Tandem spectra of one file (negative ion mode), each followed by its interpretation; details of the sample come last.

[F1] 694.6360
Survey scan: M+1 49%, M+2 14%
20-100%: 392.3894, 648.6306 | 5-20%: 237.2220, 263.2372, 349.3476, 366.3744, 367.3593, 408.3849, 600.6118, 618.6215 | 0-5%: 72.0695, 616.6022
The ion is C43H84NO5-. Class: Sphingolipids. Confidence 1.00. RT 485 s. Collision energy 30.

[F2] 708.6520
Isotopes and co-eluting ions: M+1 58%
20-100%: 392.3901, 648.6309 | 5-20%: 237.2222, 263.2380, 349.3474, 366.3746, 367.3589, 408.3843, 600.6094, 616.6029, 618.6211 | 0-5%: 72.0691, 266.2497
Cer 42:1;O2, C42H83NO3, [M+CH3COO]- (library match). RT 485 s. Collision energy 30.

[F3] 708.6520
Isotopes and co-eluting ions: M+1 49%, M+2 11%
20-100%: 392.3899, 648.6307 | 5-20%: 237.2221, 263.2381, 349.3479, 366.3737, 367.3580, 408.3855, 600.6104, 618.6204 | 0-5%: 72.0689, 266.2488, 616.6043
Cer 42:1;O2, C42H83NO3, [M+CH3COO]- (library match). RT 487 s. Collision energy 30.

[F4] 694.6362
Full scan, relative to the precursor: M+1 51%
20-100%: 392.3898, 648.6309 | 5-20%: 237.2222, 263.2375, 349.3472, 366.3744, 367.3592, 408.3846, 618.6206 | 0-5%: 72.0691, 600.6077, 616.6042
The ion is C43H84NO5-. Confidence 1.00. RT 489 s. Collision energy 30.

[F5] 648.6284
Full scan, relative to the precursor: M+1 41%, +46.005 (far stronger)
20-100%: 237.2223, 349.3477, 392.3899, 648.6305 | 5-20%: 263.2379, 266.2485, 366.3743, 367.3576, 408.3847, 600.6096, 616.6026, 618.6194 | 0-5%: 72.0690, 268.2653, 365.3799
[M-H]- of Cer 42:1;O2, C42H83NO3; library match, given at the level the spectrum supports. Co-elutes with F3, which gives this ion as a fragment: possibly formed in the source. RT 489 s. Collision energy 30.

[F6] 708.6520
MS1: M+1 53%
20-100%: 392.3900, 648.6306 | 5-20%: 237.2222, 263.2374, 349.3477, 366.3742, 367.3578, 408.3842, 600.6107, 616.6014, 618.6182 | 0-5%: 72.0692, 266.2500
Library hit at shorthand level: Cer 42:1;O2 | C42H83NO3 | [M+CH3COO]-. RT 491 s. Collision energy 30.

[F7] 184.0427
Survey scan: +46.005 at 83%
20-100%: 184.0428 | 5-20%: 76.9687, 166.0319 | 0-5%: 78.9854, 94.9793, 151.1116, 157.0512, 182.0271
No annotation. RT 516 s. Collision energy 30.

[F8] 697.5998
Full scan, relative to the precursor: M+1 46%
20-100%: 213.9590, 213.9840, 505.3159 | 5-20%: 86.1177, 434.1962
Unknown. RT 518 s. Collision energy 30.

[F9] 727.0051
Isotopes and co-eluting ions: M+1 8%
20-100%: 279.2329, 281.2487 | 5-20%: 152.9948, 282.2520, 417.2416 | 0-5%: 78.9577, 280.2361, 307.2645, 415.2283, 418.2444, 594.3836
Not annotated. RT 548 s. Collision energy 30.

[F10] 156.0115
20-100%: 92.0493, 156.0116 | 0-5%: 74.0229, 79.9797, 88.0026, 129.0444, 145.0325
No annotation. RT 578 s. Collision energy 30.

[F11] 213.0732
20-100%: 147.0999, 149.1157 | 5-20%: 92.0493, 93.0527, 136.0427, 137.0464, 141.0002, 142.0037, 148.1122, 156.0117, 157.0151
No confident match or formula. RT 586 s. Collision energy 30.

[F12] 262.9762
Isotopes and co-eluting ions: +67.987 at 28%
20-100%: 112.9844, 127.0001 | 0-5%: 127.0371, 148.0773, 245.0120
No confident match or formula. RT 612 s. Collision energy 30.

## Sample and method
Sample origin: Homo sapiens
Mass spectrometer: Thermo Q Exactive HF hybrid Orbitrap
Study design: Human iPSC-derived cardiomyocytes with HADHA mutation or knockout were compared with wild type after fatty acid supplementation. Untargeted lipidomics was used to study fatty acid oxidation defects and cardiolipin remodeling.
Material: iPSC-derived cardiomyocytes
Treatment: fatty acid supplementation
Method: reversed phase C18, negative mode
Genotype: HADHA mutant
Time: 12 days
Mass range: lowmz
Dataset: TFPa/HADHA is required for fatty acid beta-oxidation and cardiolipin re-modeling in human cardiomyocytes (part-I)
